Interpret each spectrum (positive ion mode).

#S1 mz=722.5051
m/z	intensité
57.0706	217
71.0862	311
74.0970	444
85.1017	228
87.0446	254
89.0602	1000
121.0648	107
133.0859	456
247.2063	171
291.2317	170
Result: Composition C37H72NO12+; not identified further. Likely class: Phenol ethers. (p = 0.98). Retention 615 s.
Fragment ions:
57.0706 = C4H9+
71.0862 = C5H11+
85.1017 = C6H13+
87.0446 = C4H7O2+
89.0602 = C4H9O2+
121.0648 = C8H9O+
133.0859 = C6H13O3+
247.2063 = C17H27O+

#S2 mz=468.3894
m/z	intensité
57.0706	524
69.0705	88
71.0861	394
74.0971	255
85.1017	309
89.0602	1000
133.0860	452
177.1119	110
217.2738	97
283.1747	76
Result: Composition C24H54NO7+; not identified further. Likely class: Organooxygen compounds. (p = 1.00). Retention 614 s.
Fragment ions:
57.0706 = C4H9+
69.0705 = C5H9+
71.0861 = C5H11+
85.1017 = C6H13+

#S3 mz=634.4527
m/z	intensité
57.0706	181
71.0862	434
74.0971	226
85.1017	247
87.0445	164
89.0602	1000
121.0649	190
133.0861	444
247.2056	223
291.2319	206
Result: Composition C33H64NO10+; not identified further. (p = 1.00). Retention 617 s.
Fragment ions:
57.0706 = C4H9+
71.0862 = C5H11+
85.1017 = C6H13+
87.0445 = C4H7O2+
89.0602 = C4H9O2+
121.0649 = C8H9O+
133.0861 = C6H13O3+
247.2056 = C17H27O+
291.2319 = C19H31O2+

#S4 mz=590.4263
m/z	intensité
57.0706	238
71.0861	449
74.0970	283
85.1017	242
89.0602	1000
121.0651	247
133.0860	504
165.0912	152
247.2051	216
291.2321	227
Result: Composition C31H60NO9+; not identified further. Likely class: Phenol ethers. (p = 1.00). Retention 618 s.
Fragment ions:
57.0706 = C4H9+
71.0861 = C5H11+
85.1017 = C6H13+
121.0651 = C8H9O+
165.0912 = C10H13O2+
291.2321 = C19H31O2+

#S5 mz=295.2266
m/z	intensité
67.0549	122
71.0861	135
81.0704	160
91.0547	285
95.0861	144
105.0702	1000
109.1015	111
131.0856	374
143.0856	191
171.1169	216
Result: Composition C18H31O3+; not identified further. (p = 1.00). Retention 605 s.
Fragment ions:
67.0549 = C5H7+
71.0861 = C5H11+
81.0704 = C6H9+
91.0547 = C7H7+
95.0861 = C7H11+
105.0702 = C8H9+
109.1015 = C8H13+
131.0856 = C10H11+
143.0856 = C11H11+

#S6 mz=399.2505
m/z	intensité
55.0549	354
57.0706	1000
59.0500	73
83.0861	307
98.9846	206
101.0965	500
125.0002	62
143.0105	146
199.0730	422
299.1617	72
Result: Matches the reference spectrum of Tri(butoxyethyl)phosphate. Formula C18H39O7P, ion [M+H]+, structure CCCCOCCOP(=O)(OCCOCCCC)OCCOCCCC. Class: Organic phosphoric acids and derivatives. Retention 605 s.
Fragment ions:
55.0549 = C4H7+
57.0706 = C4H9+
59.0500 = C3H7O+
83.0861 = C6H11+
98.9846 = H4O4P+
101.0965 = C6H13O+
125.0002 = C2H6O4P+
143.0105 = C2H8O5P+
199.0730 = C6H16O5P+

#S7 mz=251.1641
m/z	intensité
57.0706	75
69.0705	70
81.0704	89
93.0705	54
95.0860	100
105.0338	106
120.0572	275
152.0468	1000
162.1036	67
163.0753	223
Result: Composition C15H23O3+; not identified further. (p = 0.96). Retention 608 s.
Fragment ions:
57.0706 = C4H9+
69.0705 = C5H9+
81.0704 = C6H9+
93.0705 = C7H9+
95.0860 = C7H11+
105.0338 = C7H5O+
120.0572 = C8H8O+•
152.0468 = C8H8O3+•
163.0753 = C10H11O2+ (loss of C5H12O)

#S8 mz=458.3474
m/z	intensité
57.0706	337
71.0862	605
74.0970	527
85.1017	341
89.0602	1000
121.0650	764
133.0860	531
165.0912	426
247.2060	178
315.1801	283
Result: Composition C25H48NO6+; not identified further. Likely class: Benzene and substituted derivatives. (p = 1.00). Retention 620 s.
Fragment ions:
57.0706 = C4H9+
71.0862 = C5H11+
85.1017 = C6H13+
121.0650 = C8H9O+
165.0912 = C10H13O2+
247.2060 = C17H27O+

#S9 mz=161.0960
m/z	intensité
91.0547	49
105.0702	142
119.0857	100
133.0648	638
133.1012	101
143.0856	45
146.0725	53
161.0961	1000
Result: Composition C11H13O+; not identified further. (p = 1.00). Retention 607 s.
Fragment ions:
91.0547 = C7H7+ (loss of C4H6O)
105.0702 = C8H9+ (loss of C3H4O)
119.0857 = C9H11+ (loss of C2H2O)
133.0648 = C9H9O+ (loss of C2H4)
133.1012 = C10H13+ (loss of CO)
143.0856 = C11H11+ (loss of H2O)
161.0961 = C11H13O+ precursor

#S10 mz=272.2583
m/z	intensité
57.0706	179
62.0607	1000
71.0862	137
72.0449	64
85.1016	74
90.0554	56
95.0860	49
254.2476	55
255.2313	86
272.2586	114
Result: Neutral formula C16H33NO2 ([M+H]+); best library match Myristoyl Ethanolamide, SMILES CCCCCCCCCCCCCC(=O)NCCO. Lipid shorthand: NAE 14:0. The spectrum does not place double bonds or branches. Class: Organonitrogen compounds. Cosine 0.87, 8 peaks. Retention 605 s.
Fragment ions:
57.0706 = C4H9+
62.0607 = C2H8NO+
71.0862 = C5H11+
85.1016 = C6H13+
95.0860 = C7H11+
272.2586 = C16H34NO2+ precursor

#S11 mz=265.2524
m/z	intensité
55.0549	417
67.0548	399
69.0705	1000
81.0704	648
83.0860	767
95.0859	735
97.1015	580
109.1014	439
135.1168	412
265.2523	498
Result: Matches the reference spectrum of FA 18:1: C18H34O2, ion [M+H-H2O]+. Belongs to fatty acid. Retention 620 s.
Fragment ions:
55.0549 = C4H7+
67.0548 = C5H7+
69.0705 = C5H9+
81.0704 = C6H9+
83.0860 = C6H11+
95.0859 = C7H11+
97.1015 = C7H13+
109.1014 = C8H13+
135.1168 = C10H15+
265.2523 = C18H33O+ precursor

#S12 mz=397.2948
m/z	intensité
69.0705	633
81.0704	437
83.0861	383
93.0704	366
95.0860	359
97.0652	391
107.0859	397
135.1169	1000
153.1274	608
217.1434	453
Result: Composition C23H41O5+; not identified further. (p = 0.97). Retention 613 s.
Fragment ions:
69.0705 = C5H9+
81.0704 = C6H9+
83.0861 = C6H11+
93.0704 = C7H9+
95.0860 = C7H11+
97.0652 = C6H9O+
107.0859 = C8H11+
135.1169 = C10H15+
153.1274 = C10H17O+
217.1434 = C11H21O4+

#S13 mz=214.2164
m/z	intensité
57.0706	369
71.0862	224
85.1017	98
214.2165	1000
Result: Composition C13H28NO+; not identified further. (p = 1.00). Retention 613 s.
Fragment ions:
57.0706 = C4H9+
71.0862 = C5H11+
85.1017 = C6H13+
214.2165 = C13H28NO+ precursor

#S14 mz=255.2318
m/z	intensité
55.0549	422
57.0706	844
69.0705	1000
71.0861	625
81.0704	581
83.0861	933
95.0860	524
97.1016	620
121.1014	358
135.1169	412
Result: Composition C16H31O2+; not identified further. Likely class: Fatty Acyls. (p = 1.00). Retention 618 s.
Fragment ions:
55.0549 = C4H7+
57.0706 = C4H9+
69.0705 = C5H9+
71.0861 = C5H11+
81.0704 = C6H9+
83.0861 = C6H11+
95.0860 = C7H11+
97.1016 = C7H13+
121.1014 = C9H13+
135.1169 = C10H15+

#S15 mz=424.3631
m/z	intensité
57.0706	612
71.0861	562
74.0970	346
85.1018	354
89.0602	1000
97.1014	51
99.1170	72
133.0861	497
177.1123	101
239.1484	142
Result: Composition C22H50NO6+; not identified further. Likely class: Organooxygen compounds. (p = 1.00). Retention 615 s.
Fragment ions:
57.0706 = C4H9+
71.0861 = C5H11+
85.1018 = C6H13+
97.1014 = C7H13+
99.1170 = C7H15+

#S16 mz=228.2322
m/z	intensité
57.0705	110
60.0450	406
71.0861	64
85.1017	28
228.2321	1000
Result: Likely formula C14H29NO ([M+H]+, ion C14H30NO+). (p = 0.93). Retention 614 s.
Fragment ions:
57.0705 = C4H9+
60.0450 = C2H6NO+
71.0861 = C5H11+
85.1017 = C6H13+
228.2321 = C14H30NO+ precursor
Candidates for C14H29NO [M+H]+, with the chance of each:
N-dodecylacetamide, CCCCCCCCCCCCNC(C)=O, p=0.48
something else, p=0.52

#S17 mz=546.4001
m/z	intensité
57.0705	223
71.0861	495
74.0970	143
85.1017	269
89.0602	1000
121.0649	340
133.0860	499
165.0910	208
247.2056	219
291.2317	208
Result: Composition C29H56NO8+; not identified further. Likely class: Phenol ethers. (p = 1.00). Retention 618 s.
Fragment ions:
57.0705 = C4H9+
71.0861 = C5H11+
85.1017 = C6H13+
121.0649 = C8H9O+
165.0910 = C10H13O2+
247.2056 = C17H27O+

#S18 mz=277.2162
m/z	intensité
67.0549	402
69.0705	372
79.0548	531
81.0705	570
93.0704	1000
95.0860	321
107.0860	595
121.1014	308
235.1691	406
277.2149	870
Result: C18H28O2, seen as [M+H]+: FA 18:4. Belongs to fatty acid. Retention 610 s.
Fragment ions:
67.0549 = C5H7+
69.0705 = C5H9+
79.0548 = C6H7+
81.0705 = C6H9+
93.0704 = C7H9+
95.0860 = C7H11+
107.0860 = C8H11+
121.1014 = C9H13+
277.2149 = C18H29O2+ precursor

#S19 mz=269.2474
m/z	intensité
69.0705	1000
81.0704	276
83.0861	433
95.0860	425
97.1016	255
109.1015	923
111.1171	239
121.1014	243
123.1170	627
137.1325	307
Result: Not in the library, but it fragments like FA 16:1 offset by +14.0157 = +CH2. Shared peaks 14, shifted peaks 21. Ion C17H33O2+, neutral C17H32O2. Reads as one more CH2 (methylated form or homolog). Treat the relationship as a lead only. Retention 611 s.
Fragment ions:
69.0705 = C5H9+
81.0704 = C6H9+
83.0861 = C6H11+
95.0860 = C7H11+
97.1016 = C7H13+
109.1015 = C8H13+
111.1171 = C8H15+
121.1014 = C9H13+
123.1170 = C9H15+
137.1325 = C10H17+

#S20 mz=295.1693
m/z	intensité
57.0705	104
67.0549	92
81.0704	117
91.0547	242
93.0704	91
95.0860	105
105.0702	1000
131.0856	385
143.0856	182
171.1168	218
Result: Composition C20H23O2+; not identified further. (p = 1.00). Retention 609 s.
Fragment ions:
57.0705 = C4H9+
67.0549 = C5H7+
81.0704 = C6H9+
91.0547 = C7H7+
93.0704 = C7H9+
95.0860 = C7H11+
105.0702 = C8H9+
131.0856 = C10H11+
143.0856 = C11H11+
171.1168 = C13H15+

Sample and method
Instrument: Q Exactive HF
Preparation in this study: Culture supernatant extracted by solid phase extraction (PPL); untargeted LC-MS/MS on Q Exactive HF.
This injection: run type: medium control; extract: solid phase extraction (PPL)
Project: Iron Oxidizing Bacteria Exo-Metabolomics
